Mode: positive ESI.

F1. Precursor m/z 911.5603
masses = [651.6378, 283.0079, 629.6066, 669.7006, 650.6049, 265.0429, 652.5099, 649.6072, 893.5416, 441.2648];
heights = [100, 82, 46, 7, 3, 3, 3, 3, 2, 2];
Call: Not annotated. tR 3144 s.

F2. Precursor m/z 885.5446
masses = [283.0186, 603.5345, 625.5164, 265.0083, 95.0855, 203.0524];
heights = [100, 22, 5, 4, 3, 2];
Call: Likely formula C45H83O13P ([M+Na]+, ion C45H83NaO13P+). Class: Glycerophospholipids. tR 3146 s.
Peaks: 283.0186: C6H13NaO9P+

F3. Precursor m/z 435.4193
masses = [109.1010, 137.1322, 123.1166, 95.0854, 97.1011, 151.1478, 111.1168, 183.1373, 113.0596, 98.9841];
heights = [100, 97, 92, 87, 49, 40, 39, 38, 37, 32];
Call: The ion is C29H55O2+. tR 3227 s.
Peaks: 95.0854: C7H11+ | 97.1011: C7H13+ | 109.1010: C8H13+ | 111.1168: C8H15+ | 113.0596: C6H9O2+ | 123.1166: C9H15+ | 137.1322: C10H17+ | 151.1478: C11H19+ | 183.1373: C11H19O2+

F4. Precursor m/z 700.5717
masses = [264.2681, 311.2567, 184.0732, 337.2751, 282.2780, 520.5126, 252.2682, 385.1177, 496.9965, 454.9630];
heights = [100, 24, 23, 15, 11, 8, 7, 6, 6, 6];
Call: Head-group and chain ions give hexosylceramide: HexCer 18:1;O2/16:0, C40H77NO8, [M+H]+. Double-bond positions are not determined. tR 3237 s.
Peaks: 252.2682: C17H34N+ | 264.2681: C18H34N+ | 282.2780: C18H36NO+ | 311.2567: C19H35O3+ | 337.2751: C21H37O3+

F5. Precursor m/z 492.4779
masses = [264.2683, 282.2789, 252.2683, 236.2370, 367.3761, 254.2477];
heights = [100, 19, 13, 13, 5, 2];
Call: [M+H-H2O]+ of Cer 18:1;O2/14:0, C32H63NO3 (rule-based lipid annotation). Double-bond positions are not determined. tR 3240 s.
Peaks: 236.2370: C16H30N+ | 252.2683: C17H34N+ | 264.2683: C18H34N+ | 282.2789: C18H36NO+

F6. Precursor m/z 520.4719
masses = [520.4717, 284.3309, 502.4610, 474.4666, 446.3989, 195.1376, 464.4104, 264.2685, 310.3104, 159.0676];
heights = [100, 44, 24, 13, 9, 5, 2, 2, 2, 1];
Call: Likely formula C33H61NO3 ([M+H]+, ion C33H62NO3+). tR 3306 s.
Peaks: 195.1376: C12H19O2+ | 284.3309: C19H42N+ | 446.3989: C29H52NO2+ loss of C4H10O | 464.4104: C29H54NO3+ loss of C4H8 | 474.4666: C32H60NO+ loss of CH2O2 | 502.4610: C33H60NO2+ loss of H2O | 520.4717: precursor

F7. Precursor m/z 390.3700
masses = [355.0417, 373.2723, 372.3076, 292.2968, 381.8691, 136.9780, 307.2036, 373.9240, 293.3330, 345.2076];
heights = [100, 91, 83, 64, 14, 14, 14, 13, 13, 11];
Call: Not annotated. tR 3334 s.

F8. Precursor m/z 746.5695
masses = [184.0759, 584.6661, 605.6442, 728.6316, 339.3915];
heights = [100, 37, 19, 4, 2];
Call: Likely formula C41H80NO8P ([M+H]+, ion C41H81NO8P+). Class: Glycerophospholipids. tR 3341 s.
Peaks: 184.0759: C12H10NO+

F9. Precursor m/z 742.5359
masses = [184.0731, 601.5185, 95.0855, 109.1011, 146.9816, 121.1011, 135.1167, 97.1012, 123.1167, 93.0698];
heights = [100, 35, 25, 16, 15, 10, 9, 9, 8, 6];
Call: The ion is C41H77NO8P+. Class: Glycerophospholipids. tR 3350 s.
Peaks: 93.0698: C7H9+ | 95.0855: C7H11+ | 97.1012: C7H13+ | 109.1011: C8H13+ | 121.1011: C9H13+ | 123.1167: C9H15+ | 135.1167: C10H15+ | 184.0731: C5H15NO4P+ | 601.5185: C39H69O4+

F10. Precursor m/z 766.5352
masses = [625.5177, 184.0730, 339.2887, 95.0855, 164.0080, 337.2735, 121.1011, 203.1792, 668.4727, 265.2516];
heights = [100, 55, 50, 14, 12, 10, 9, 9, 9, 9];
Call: The ion is C43H77NO8P+. Class: Glycerophospholipids. tR 3354 s.
Peaks: 95.0855: C7H11+ | 121.1011: C9H13+ | 184.0730: C5H15NO4P+ | 203.1792: C15H23+ | 265.2516: C18H33O+ | 337.2735: C21H37O3+ | 339.2887: C21H39O3+ | 625.5177: C41H69O4+

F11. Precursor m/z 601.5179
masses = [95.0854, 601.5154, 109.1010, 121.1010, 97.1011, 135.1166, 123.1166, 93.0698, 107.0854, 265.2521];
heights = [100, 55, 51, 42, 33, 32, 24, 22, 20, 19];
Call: Likely formula C39H70O5 ([M+H-H2O]+, ion C39H69O4+). Class: Glycerolipids. tR 3366 s.
Peaks: 93.0698: C7H9+ | 95.0854: C7H11+ | 97.1011: C7H13+ | 107.0854: C8H11+ | 109.1010: C8H13+ | 121.1010: C9H13+ | 123.1166: C9H15+ | 135.1166: C10H15+ | 265.2521: C18H33O+ | 601.5154: precursor

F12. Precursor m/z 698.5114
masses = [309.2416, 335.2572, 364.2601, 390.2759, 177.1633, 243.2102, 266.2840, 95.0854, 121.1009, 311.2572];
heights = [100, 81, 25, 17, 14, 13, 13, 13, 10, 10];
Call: The ion is C39H73NO7P+. Class: Glycerophospholipids. tR 3370 s.
Peaks: 95.0854: C7H11+ | 121.1009: C9H13+ | 177.1633: C13H21+ | 243.2102: C18H27+ | 266.2840: C18H36N+ | 309.2416: C19H33O3+ | 311.2572: C19H35O3+ | 335.2572: C21H35O3+ | 364.2601: C18H39NO4P+ | 390.2759: C20H41NO4P+

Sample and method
Species: Homo sapiens
Instrument: LTQ Orbitrap Velos
Study design: Lipidomics of primary human airway epithelial cells infected with recombinant icMERS-CoV or mock-treated, sampled over a 0 to 48 h time course. The design compares infected with time-matched mock cells to define the host lipid response.
Method: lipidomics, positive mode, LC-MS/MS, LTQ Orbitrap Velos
Treatment: mock infection
Material: primary human airway epithelial cells
Time: 48 h
Extract: MPLEx chloroform/methanol, lipid phase
Data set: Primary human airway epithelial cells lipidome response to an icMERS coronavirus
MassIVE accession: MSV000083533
